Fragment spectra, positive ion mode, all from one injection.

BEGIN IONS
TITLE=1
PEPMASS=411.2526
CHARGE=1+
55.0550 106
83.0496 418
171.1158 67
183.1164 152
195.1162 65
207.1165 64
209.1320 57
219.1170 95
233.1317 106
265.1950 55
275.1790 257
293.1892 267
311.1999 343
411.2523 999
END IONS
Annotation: The ion is C26H35O4+. Confidence 0.97. Retention time: 321 s.

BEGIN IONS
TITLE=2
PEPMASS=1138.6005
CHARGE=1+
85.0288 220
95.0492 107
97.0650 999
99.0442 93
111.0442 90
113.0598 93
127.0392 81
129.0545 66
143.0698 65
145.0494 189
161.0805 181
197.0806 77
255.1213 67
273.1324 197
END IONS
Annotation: Assigned ions: 97.0650 C6H9O+, 85.0288 C4H5O2+. Likely formula C54H88O24 ([M+NH4]+, ion C54H92NO24+). Confidence 0.96. Retention time: 330 s.

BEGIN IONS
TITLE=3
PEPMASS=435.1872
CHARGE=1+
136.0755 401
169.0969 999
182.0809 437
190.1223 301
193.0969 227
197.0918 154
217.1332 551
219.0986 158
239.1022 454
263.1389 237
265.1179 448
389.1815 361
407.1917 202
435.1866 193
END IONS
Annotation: Likely formula C20H26N4O7 ([M+H]+, ion C20H27N4O7+). Confidence 0.93. Retention time: 326 s.

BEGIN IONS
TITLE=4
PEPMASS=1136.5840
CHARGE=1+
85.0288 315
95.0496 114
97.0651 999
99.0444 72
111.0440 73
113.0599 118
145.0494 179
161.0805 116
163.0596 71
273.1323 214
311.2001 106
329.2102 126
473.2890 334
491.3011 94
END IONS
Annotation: Likely formula C54H86O24 ([M+NH4]+, ion C54H90NO24+). Class: Steroids and steroid derivatives. Confidence 0.95. Retention time: 304 s.
Candidates for C54H86O24 [M+NH4]+, with the chance of each: 11% CCC(C)C(=O)OC1C2C3(C)CCC(OC4CC(OC)C(OC5OC(C)C(OC6OC(CO)C(OC7OC(CO)C(O)C(O)C7O)C(O)C6O)C(OC)C5O)C(C)O4)CC3CCC23OC32CCC(C(C)=O)C2(C)C1OC(C)=O | 89% none of these

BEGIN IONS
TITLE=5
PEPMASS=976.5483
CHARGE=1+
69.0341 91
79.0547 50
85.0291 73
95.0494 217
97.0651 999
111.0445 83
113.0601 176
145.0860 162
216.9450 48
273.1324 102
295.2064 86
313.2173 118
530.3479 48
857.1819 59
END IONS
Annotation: Fragments: 113.0601 C6H9O2+, 97.0651 C6H9O+, 95.0494 C6H7O+. Likely formula C48H78O19 ([M+NH4]+, ion C48H82NO19+). Confidence 0.98. Retention time: 346 s.

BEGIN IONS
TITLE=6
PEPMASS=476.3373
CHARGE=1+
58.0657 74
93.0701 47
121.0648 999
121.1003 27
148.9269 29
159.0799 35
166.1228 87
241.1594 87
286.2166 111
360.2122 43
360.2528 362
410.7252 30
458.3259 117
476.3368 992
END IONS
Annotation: Best ion formula, uncertain: C28H46NO5+. Confidence 0.89. Retention time: 333 s.

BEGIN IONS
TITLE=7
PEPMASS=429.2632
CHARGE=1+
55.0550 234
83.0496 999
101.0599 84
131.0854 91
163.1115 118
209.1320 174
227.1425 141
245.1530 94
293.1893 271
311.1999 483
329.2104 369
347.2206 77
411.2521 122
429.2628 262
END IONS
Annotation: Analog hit: vibsanin B | CC(C)=CCCC1(C)C=CC(OC(=O)C=C(C)C)C(C)(O)C=CC(=O)C(CO)=CC1 | [M+H-H2O]+ | delta +30.0106 | +CH2O. 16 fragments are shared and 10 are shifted. That gives C26H37O5+. The scaffold is a hypothesis. Retention time: 320 s.

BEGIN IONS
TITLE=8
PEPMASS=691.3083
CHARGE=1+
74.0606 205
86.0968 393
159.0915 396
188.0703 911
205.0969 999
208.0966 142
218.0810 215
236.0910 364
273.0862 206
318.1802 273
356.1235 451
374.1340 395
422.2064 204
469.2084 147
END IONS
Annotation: Likely formula C35H42N6O9 ([M+H]+, ion C35H43N6O9+). Confidence 0.90. Retention time: 309 s.

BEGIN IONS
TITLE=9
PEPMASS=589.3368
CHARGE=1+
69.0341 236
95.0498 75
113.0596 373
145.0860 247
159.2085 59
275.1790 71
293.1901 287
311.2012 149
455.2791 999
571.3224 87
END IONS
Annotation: The ion is C33H49O9+. Class: Steroids and steroid derivatives. Confidence 0.99. Retention time: 344 s.

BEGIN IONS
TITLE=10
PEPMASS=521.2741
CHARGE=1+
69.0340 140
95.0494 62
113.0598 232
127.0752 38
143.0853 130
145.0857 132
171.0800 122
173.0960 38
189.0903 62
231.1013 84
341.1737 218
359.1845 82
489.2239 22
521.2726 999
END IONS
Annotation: Peaks explained: 341.1737 C21H25O4+, 113.0598 C6H9O2+, 69.0340 C4H5O+. Best ion formula, uncertain: C28H41O9+. Confidence 0.88. Retention time: 315 s.

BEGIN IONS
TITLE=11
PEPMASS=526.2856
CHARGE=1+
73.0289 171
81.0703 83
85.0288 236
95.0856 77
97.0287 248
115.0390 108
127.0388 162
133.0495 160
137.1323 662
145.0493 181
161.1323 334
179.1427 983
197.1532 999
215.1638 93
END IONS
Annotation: Peaks explained: 197.1532 C12H21O2+, 179.1427 C12H19O+, 161.1323 C12H17+, 137.1323 C10H17+, 97.0287 C5H5O2+, 85.0288 C4H5O2+. Likely formula C23H40O12 ([M+NH4]+, ion C23H44NO12+). Class: Fatty Acyls. Confidence 0.97. Retention time: 299 s.

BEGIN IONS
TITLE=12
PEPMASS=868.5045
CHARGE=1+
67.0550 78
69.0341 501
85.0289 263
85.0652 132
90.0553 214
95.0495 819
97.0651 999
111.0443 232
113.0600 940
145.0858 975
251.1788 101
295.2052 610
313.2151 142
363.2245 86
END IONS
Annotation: The ion is C45H74NO15+. Confidence 0.90. Retention time: 324 s.

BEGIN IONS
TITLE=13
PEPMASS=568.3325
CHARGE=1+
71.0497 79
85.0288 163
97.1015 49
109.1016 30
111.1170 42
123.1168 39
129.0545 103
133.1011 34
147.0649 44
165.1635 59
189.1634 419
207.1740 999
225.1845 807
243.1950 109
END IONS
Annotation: Likely formula C26H46O12 ([M+NH4]+, ion C26H50NO12+). Confidence 1.00. Retention time: 326 s.

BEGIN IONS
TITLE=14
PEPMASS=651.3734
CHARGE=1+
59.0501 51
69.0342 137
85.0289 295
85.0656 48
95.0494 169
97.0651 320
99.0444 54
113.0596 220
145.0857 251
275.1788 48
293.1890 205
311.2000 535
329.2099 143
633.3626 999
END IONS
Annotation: Fragments: 633.3626 C35H53O10+, 311.2000 C21H27O2+, 97.0651 C6H9O+, 85.0289 C4H5O2+. Likely formula C35H54O11 ([M+H]+, ion C35H55O11+). Confidence 0.74. Retention time: 321 s.

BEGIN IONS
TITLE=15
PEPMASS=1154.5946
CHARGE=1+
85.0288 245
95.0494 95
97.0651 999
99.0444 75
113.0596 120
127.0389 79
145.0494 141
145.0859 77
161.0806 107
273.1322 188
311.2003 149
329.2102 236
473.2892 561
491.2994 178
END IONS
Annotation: Fragments: 491.2994 C28H43O7+, 473.2892 C28H41O6+, 329.2102 C21H29O3+, 273.1322 C13H21O6+, 97.0651 C6H9O+, 85.0288 C4H5O2+. Likely formula C54H88O25 ([M+NH4]+, ion C54H92NO25+). Confidence 0.92. Retention time: 304 s.

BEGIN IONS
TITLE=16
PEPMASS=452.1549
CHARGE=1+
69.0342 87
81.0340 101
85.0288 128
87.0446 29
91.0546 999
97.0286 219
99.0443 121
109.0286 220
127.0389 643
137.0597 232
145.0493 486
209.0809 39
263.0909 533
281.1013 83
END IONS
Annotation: Fragments: 127.0389 C6H7O3+, 91.0546 C7H7+. Best ion formula, uncertain: C21H26NO10+. Confidence 0.79. Retention time: 338 s.

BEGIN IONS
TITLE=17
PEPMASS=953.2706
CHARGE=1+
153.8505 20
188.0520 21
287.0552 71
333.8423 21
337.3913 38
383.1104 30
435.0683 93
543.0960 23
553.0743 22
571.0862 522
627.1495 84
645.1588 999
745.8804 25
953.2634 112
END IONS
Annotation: Not annotated. Retention time: 298 s.

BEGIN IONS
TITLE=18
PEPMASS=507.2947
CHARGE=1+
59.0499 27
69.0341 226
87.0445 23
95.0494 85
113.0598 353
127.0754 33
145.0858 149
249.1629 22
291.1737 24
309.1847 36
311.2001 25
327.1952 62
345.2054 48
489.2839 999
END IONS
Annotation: Fragment formulas: 489.2839 C28H41O7+, 145.0858 C7H13O3+, 113.0598 C6H9O2+, 69.0341 C4H5O+. Likely formula C28H42O8 ([M+H]+, ion C28H43O8+). Class: Steroids and steroid derivatives. Confidence 0.88. Retention time: 321 s.
Candidates for C28H42O8 [M+H]+, with the chance of each: 7% COC1CC(OC2CCC3(C)C(=CCC4C3C(=O)C3(O)OC(C)C5CCC4(O)C53C)C2)OC(C)C1O | 6% COC1CC(OC2CCC3(C)C(=CCC4(O)C3C(=O)C3OC(C)C5CCC4(O)C35C)C2)OC(C)C1O | 87% none of these

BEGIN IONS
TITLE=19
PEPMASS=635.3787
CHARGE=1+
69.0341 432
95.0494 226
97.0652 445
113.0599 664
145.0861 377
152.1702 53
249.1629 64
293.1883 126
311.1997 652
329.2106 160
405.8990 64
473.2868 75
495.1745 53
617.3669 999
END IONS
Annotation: Likely formula C35H54O10 ([M+H]+, ion C35H55O10+). Class: Steroids and steroid derivatives. Confidence 0.91. Retention time: 338 s.
Candidates for C35H54O10 [M+H]+, with the chance of each: 8% COC1CC(OC2CCC3(C)C(=CCC4C3C(OC(C)=O)C(OC(=O)CC(C)C)C3(C)C(C(C)=O)CCC43O)C2)OC(C)C1O | 5% COC1CC(OC2C(C)OC(OC3CCC4(C)C(=CCC5C4CCC46C(=O)OC(C)C4CCC56O)C3)CC2OC)OC(C)C1O | 87% none of these

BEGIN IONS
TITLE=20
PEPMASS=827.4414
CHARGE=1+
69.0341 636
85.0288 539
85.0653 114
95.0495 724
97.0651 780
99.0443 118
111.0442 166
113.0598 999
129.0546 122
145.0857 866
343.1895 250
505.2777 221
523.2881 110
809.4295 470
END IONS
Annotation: Likely formula C42H66O16 ([M+H]+, ion C42H67O16+). Class: Steroids and steroid derivatives. Confidence 0.94. Retention time: 303 s.

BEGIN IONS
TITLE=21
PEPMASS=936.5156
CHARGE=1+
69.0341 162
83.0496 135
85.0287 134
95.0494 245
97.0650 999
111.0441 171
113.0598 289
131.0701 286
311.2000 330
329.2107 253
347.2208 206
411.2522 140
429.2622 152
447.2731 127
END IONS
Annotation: Likely formula C45H74O19 ([M+NH4]+, ion C45H78NO19+). Confidence 0.93. Retention time: 318 s.

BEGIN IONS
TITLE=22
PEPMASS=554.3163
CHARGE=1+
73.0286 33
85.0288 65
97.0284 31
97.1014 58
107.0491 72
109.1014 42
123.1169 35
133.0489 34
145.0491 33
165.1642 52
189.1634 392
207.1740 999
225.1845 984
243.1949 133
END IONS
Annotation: Level 3: related to the [M+NH4]+ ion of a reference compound, CC(C=CC1(O)C(C)CC(=O)CC1(C)C)OC1OC(COC2OCC(O)C(O)C2O)C(O)C(O)C1O, with +CH4 (+16.0313 Da). (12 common, 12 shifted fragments) So [M+NH4]+ of C25H44O12. The link is tentative. Retention time: 322 s.

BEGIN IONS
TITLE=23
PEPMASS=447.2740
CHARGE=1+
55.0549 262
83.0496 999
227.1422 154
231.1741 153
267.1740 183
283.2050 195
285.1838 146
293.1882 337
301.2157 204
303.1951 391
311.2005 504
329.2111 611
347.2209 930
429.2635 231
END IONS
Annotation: The ion is C26H39O6+. Confidence 1.00. Retention time: 343 s.

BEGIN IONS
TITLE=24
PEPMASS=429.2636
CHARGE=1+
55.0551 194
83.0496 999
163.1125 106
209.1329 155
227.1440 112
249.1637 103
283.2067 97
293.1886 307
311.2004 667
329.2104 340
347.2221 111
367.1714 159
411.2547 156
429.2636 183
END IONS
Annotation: The ion is C26H37O5+. Confidence 0.99. Retention time: 343 s.

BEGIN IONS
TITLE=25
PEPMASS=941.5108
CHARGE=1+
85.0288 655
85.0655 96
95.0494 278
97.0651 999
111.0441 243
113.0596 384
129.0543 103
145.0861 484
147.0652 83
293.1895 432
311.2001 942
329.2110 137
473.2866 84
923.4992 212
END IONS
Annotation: Likely formula C48H76O18 ([M+H]+, ion C48H77O18+). Class: Steroids and steroid derivatives. Confidence 0.92. Retention time: 340 s.

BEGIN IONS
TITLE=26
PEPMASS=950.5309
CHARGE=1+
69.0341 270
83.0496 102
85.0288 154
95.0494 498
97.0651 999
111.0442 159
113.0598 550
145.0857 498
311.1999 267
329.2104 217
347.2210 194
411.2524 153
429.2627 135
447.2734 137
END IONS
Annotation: Likely formula C46H76O19 ([M+NH4]+, ion C46H80NO19+). Class: Steroids and steroid derivatives. Confidence 0.98. Retention time: 320 s.

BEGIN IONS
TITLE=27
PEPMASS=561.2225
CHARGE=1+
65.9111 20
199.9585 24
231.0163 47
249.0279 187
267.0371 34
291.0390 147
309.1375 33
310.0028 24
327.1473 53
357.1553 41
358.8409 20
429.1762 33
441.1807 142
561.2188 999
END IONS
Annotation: Not annotated. Retention time: 312 s.

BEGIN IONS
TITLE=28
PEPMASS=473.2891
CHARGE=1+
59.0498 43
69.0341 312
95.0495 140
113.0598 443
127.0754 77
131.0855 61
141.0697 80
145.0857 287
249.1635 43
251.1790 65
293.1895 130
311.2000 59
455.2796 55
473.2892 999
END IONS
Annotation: The ion is C28H41O6+. Class: Steroids and steroid derivatives. Confidence 0.98. Retention time: 361 s.

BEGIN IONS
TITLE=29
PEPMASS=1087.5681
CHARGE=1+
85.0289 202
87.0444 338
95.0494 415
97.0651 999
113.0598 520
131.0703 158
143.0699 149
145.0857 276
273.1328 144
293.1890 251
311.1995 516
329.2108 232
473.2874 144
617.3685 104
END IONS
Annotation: The ion is C54H87O22+. Confidence 0.99. Retention time: 339 s.

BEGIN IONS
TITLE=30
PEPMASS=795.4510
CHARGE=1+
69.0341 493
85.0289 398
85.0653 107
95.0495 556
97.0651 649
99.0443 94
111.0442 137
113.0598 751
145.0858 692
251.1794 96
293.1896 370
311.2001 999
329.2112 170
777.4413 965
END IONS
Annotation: Likely formula C42H66O14 ([M+H]+, ion C42H67O14+). Class: Steroids and steroid derivatives. Confidence 0.94. Retention time: 359 s.
Candidates for C42H66O14 [M+H]+, with the chance of each: 29% Tenacissoside H, CCC(C)C(=O)OC1C2C3(C)CCC(OC4CC(OC)C(OC5OC(C)C(O)C(OC)C5O)C(C)O4)CC3CCC23OC32CCC(C(C)=O)C2(C)C1OC(C)=O | 5% COC1CC(OC2CCC3(C)C(=CCC45OC(C)C6CCC(=O)C6(C)C(CC43)O5)C2)OC(C)C1OC1CC(OC)C(OC2OC(C)C(O)C(OC)C2O)C(C)O1 | 4% CCC(C)C(=O)OC1C(OC(C)=O)C2C3(C)CCC(OC4CC(OC)C(OC5OC(C)C(O)C(OC)C5O)C(C)O4)CC3CCC23OC32CCC(C(C)=O)C12C | 62% none of these

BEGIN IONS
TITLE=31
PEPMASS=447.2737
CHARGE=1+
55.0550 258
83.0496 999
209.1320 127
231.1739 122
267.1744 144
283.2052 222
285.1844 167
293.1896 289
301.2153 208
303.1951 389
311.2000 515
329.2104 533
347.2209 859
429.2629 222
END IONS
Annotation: Peaks explained: 347.2209 C21H31O4+, 329.2104 C21H29O3+, 83.0496 C5H7O+. The ion is C26H39O6+. Confidence 1.00. Retention time: 320 s.

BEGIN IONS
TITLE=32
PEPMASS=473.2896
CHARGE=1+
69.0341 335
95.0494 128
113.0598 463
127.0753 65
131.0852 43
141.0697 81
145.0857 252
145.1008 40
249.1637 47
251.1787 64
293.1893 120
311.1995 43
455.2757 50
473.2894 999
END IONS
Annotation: The ion is C28H41O6+. Class: Steroids and steroid derivatives. Confidence 0.98. Retention time: 303 s.

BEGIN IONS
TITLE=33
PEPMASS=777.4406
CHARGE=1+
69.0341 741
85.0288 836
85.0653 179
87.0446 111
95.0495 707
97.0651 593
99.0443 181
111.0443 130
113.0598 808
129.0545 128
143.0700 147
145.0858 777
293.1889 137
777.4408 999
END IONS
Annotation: The ion is C42H65O13+. Class: Steroids and steroid derivatives. Confidence 0.93. Retention time: 356 s.

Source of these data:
Organism: Stapelia
MS platform: Orbitrap Fusion
Setting: botanical garden, adult live plants
Material: flower
Project: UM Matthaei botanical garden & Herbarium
Keywords: Plant peptides
